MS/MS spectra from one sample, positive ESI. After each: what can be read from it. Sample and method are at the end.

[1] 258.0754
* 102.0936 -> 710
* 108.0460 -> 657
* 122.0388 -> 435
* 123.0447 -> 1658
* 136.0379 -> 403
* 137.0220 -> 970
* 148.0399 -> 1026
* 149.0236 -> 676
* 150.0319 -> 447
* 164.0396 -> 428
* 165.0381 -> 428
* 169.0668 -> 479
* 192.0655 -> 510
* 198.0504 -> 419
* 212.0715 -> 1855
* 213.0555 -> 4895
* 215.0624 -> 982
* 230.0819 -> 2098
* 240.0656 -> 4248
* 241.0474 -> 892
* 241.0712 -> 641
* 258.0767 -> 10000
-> Ion C14H12NO4+, likely [M+H]+ of C14H11NO4; structure open. Elutes at 195 s.
Possible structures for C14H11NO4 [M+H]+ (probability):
Clitocybin A, O=C1c2cc(O)cc(O)c2CN1c1ccc(O)cc1 (0.14)
not listed (0.86)
Peaks:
258.0767 = C14H12NO4+ precursor
240.0656 = C14H10NO3+ (loss of H2O)
230.0819 = C13H12NO3+ (loss of CO)
213.0555 = C13H9O3+ (loss of CH3NO)
212.0715 = C13H10NO2+ (loss of CH2O2)
192.0655 = C10H10NO3+ (loss of C4H2O)
149.0236 = C8H5O3+
148.0399 = C8H6NO2+
123.0447 = C7H7O2+

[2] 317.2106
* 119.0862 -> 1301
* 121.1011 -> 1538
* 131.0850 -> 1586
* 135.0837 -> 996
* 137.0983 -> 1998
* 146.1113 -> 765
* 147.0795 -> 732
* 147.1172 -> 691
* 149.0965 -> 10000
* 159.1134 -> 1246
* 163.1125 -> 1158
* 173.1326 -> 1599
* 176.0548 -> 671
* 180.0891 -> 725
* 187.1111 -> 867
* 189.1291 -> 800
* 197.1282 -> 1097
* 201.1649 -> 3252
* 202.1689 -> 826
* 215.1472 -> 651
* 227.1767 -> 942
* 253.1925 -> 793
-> Composition C20H29O3+; not identified further. Elutes at 302 s.
Possible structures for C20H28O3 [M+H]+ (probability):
12-Hydroxydehydroabietic Acid, CC(C)c1cc2c(cc1O)C1(C)CCCC(C)(C(=O)O)C1CC2 (0.15)
C=CC1(C)CC2CCC3C(C)(C(=O)O)CCCC3(C)C2=CC1=O (0.04)
4beta-Carboxy-19-nortotarol, CC(C)c1c(O)ccc2c1CCC1C(C)(C(=O)O)CCCC21C (0.04)
CC(C)C1=CC2=CCC3C(C)(C(=O)O)CCCC3(C)C2CC1=O (0.03)
not listed (0.74)
Peaks:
201.1649 = C15H21+
173.1326 = C13H17+
163.1125 = C11H15O+
149.0965 = C10H13O+
147.1172 = C11H15+
131.0850 = C10H11+
121.1011 = C9H13+
119.0862 = C9H11+

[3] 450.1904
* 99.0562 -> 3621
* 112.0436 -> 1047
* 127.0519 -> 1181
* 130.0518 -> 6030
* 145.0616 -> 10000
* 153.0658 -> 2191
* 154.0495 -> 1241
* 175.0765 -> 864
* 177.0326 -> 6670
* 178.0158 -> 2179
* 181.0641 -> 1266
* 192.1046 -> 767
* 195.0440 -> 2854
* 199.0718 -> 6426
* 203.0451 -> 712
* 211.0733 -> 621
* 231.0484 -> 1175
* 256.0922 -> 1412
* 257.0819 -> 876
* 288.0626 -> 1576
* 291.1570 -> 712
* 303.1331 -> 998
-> Ion C18H32N3O8S+, likely [M+H]+ of C18H31N3O8S; structure open. Class: Carboxylic acids and derivatives. Elutes at 172 s.
Peaks:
291.1570 = C12H23N2O6+
256.0922 = C16H16OS+•
231.0484 = C13H11O2S+
203.0451 = C10H7N2O3+
199.0718 = C8H11N2O4+
181.0641 = C5H13N2O3S+
175.0765 = C11H11O2+
154.0495 = C7H8NO3+
153.0658 = C7H9N2O2+
145.0616 = C5H9N2O3+
99.0562 = C4H7N2O+

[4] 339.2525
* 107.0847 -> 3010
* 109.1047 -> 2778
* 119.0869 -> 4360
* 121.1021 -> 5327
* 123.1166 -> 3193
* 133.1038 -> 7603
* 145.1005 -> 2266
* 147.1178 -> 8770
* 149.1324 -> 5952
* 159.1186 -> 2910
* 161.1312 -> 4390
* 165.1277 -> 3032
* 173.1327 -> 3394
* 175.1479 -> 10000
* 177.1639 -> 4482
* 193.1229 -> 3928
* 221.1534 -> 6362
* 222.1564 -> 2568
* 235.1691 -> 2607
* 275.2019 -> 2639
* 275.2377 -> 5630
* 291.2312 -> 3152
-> Ion C20H35O4+, likely [M+H]+ of C20H34O4; structure open. Elutes at 267 s.
Peaks:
275.2377 = C19H31O+ (loss of CH2O2 + H2O)
275.2019 = C18H27O2+ (loss of C2H8O2)
235.1691 = C15H23O2+
221.1534 = C14H21O2+
193.1229 = C12H17O2+
177.1639 = C13H21+
175.1479 = C13H19+
173.1327 = C13H17+
165.1277 = C11H17O+
149.1324 = C11H17+
147.1178 = C11H15+
123.1166 = C9H15+
121.1021 = C9H13+

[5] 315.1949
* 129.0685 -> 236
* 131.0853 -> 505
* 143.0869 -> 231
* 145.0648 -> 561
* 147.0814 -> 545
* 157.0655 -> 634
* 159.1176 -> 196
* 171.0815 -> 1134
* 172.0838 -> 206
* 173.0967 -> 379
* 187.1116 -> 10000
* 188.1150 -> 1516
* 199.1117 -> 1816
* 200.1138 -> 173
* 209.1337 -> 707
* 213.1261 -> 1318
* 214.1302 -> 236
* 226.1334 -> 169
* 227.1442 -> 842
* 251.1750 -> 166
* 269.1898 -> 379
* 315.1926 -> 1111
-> Putatively 1,4a-dimethyl-9-oxo-7-propan-2-yl-3,4,10,10a-tetrahydro-2H-phenanthrene-1-carboxylic acid (C20H26O3, [M+H]+): CC(C)c1ccc2c(c1)C(=O)CC1C(C)(C(=O)O)CCCC21C. Elutes at 350 s.
Peaks:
315.1926 = C20H27O3+ precursor
269.1898 = C19H25O+ (loss of CH2O2)
227.1442 = C16H19O+ (loss of C4H8O2)
209.1337 = C16H17+
199.1117 = C14H15O+
187.1116 = C13H15O+
173.0967 = C12H13O+
171.0815 = C12H11O+
159.1176 = C12H15+
157.0655 = C11H9O+
147.0814 = C10H11O+
145.0648 = C10H9O+
131.0853 = C10H11+

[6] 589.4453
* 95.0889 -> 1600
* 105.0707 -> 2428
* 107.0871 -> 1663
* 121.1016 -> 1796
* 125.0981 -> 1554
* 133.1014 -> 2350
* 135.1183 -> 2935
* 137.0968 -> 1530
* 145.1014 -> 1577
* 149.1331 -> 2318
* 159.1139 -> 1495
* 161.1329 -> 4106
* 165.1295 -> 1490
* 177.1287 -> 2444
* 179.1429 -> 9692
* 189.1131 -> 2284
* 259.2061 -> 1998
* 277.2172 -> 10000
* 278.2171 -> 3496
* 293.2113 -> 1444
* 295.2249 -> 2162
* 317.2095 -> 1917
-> Composition C36H61O6+; not identified further. Elutes at 372 s.
Peaks:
293.2113 = C18H29O3+
277.2172 = C18H29O2+
259.2061 = C18H27O+
189.1131 = C9H17O4+
179.1429 = C12H19O+
177.1287 = C12H17O+
161.1329 = C12H17+
149.1331 = C11H17+
145.1014 = C11H13+
137.0968 = C9H13O+
133.1014 = C10H13+
121.1016 = C9H13+
105.0707 = C8H9+

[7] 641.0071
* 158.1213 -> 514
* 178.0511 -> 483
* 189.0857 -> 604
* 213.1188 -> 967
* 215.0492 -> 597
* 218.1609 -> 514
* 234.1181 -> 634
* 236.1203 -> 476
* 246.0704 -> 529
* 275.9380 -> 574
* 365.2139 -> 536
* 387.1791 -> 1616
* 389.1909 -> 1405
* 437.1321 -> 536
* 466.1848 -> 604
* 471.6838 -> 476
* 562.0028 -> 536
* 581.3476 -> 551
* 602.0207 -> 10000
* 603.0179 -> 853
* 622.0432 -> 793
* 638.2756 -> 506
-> No annotation. Elutes at 221 s.

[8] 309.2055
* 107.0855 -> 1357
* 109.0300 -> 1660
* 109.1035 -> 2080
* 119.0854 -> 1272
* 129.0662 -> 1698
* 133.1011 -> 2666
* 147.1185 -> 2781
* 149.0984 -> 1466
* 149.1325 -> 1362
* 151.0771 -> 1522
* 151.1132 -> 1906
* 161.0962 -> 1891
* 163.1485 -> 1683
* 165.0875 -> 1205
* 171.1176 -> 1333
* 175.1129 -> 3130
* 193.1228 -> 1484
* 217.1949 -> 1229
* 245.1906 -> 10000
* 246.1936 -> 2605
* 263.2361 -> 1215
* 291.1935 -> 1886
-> Composition C18H29O4+; not identified further. Elutes at 328 s.
Peaks:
245.1906 = C17H25O+ (loss of CH2O2 + H2O)
217.1949 = C16H25+ (loss of C2H4O4)
193.1228 = C12H17O2+
175.1129 = C12H15O+
163.1485 = C12H19+
161.0962 = C11H13O+
149.1325 = C11H17+
133.1011 = C10H13+
119.0854 = C9H11+
107.0855 = C8H11+

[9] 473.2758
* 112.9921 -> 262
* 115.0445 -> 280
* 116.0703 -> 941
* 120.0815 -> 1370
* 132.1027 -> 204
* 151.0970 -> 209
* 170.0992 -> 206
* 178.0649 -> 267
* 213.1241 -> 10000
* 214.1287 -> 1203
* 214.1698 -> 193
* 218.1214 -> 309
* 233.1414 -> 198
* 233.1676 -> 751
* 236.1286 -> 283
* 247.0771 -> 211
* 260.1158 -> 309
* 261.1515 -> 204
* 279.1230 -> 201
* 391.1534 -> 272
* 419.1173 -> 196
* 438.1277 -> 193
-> Composition C25H37N4O5+; not identified further. Elutes at 179 s.
Peaks:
213.1241 = C10H17N2O3+
120.0815 = C8H10N+
116.0703 = C5H10NO2+

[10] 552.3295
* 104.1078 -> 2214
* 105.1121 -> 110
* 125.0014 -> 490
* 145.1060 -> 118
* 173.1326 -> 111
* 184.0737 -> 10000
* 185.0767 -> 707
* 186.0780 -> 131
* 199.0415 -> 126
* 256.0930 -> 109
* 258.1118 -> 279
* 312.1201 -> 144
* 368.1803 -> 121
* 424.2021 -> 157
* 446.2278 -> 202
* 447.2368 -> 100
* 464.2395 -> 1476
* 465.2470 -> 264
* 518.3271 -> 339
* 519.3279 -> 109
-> Ion C26H51NO9P+, likely [M+H]+ of C26H50NO9P; structure open. Elutes at 300 s.
Peaks:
184.0737 = C5H15NO4P+
104.1078 = C5H14NO+

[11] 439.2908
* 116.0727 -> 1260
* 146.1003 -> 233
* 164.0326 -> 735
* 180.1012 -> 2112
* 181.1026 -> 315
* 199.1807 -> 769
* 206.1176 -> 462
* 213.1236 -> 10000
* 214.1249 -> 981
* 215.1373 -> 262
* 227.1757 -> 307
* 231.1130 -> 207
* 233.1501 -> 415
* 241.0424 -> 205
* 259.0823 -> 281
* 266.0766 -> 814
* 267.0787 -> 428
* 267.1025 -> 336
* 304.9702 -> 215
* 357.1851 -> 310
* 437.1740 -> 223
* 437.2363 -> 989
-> Ion C22H39N4O5+, likely [M+H]+ of C22H38N4O5; structure open. Class: Polypeptides. Elutes at 172 s.
Possible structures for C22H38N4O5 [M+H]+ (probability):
CCC(C)C(N)C(=O)NC(CC(C)C)C(=O)N1CCCC1C(=O)N1CCCC1C(=O)O (0.15)
CCC(C)C(NC(=O)C(N)CC(C)C)C(=O)N1CCCC1C(=O)N1CCCC1C(=O)O (in silico) (0.06)
CC(C)CC(N)C(=O)NC(CC(C)C)C(=O)N1CCCC1C(=O)N1CCCC1C(=O)O (in silico) (0.05)
CCC(C)C(N)C(=O)NC(C(=O)N1CCCC1C(=O)N1CCCC1C(=O)O)C(C)CC (in silico) (0.04)
not listed (0.70)
Peaks:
233.1501 = C10H21N2O4+
213.1236 = C10H17N2O3+
206.1176 = C12H16NO2+
199.1807 = C11H23N2O+
180.1012 = C8H12N4O+•

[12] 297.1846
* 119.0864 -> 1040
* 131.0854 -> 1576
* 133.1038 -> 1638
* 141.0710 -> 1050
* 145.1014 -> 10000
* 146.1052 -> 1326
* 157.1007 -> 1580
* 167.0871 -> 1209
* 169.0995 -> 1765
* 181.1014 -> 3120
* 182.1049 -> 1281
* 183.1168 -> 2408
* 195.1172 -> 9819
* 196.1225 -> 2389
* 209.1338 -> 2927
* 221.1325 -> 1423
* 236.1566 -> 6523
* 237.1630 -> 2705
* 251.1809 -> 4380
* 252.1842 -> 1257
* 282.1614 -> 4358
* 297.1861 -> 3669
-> Composition C20H25O2+; not identified further. Class: Prenol lipids. Elutes at 271 s.
Peaks:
297.1861 = C20H25O2+ precursor
282.1614 = C19H22O2+•
251.1809 = C19H23+ (loss of CH2O2)
236.1566 = C18H20+•
221.1325 = C17H17+ (loss of C3H8O2)
209.1338 = C16H17+ (loss of C4H8O2)
195.1172 = C15H15+
183.1168 = C14H15+
181.1014 = C14H13+
157.1007 = C12H13+
145.1014 = C11H13+
141.0710 = C11H9+
131.0854 = C10H11+
119.0864 = C9H11+

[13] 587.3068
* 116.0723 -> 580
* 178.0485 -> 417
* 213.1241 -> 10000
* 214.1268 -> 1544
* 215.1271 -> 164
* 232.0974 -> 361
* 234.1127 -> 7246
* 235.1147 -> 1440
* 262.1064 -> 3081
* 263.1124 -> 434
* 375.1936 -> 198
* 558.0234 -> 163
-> Composition C30H43N4O8+; not identified further. This ion alone may not settle the call. Elutes at 239 s.
Peaks:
234.1127 = C13H16NO3+
213.1241 = C10H17N2O3+

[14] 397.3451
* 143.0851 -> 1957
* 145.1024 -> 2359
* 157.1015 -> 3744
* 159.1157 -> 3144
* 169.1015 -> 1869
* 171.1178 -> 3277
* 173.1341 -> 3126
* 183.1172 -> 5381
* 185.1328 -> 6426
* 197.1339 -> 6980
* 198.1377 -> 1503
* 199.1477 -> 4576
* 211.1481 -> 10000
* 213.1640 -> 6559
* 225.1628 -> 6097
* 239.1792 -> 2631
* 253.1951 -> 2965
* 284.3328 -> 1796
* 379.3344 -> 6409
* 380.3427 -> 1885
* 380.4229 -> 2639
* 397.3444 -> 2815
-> Composition C28H45O+; not identified further. Elutes at 499 s.
Peaks:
397.3444 = C28H45O+ precursor
253.1951 = C19H25+
239.1792 = C18H23+
213.1640 = C16H21+
211.1481 = C16H19+
199.1477 = C15H19+
197.1339 = C15H17+
185.1328 = C14H17+
183.1172 = C14H15+
171.1178 = C13H15+
169.1015 = C13H13+
157.1015 = C12H13+
145.1024 = C11H13+
143.0851 = C11H11+

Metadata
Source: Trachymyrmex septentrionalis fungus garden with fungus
Instrument: maXis
Extract: dichloromethane-methanol 2:1
Strain: JKS1884
Method: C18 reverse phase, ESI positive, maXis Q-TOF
Material: fungus garden
Data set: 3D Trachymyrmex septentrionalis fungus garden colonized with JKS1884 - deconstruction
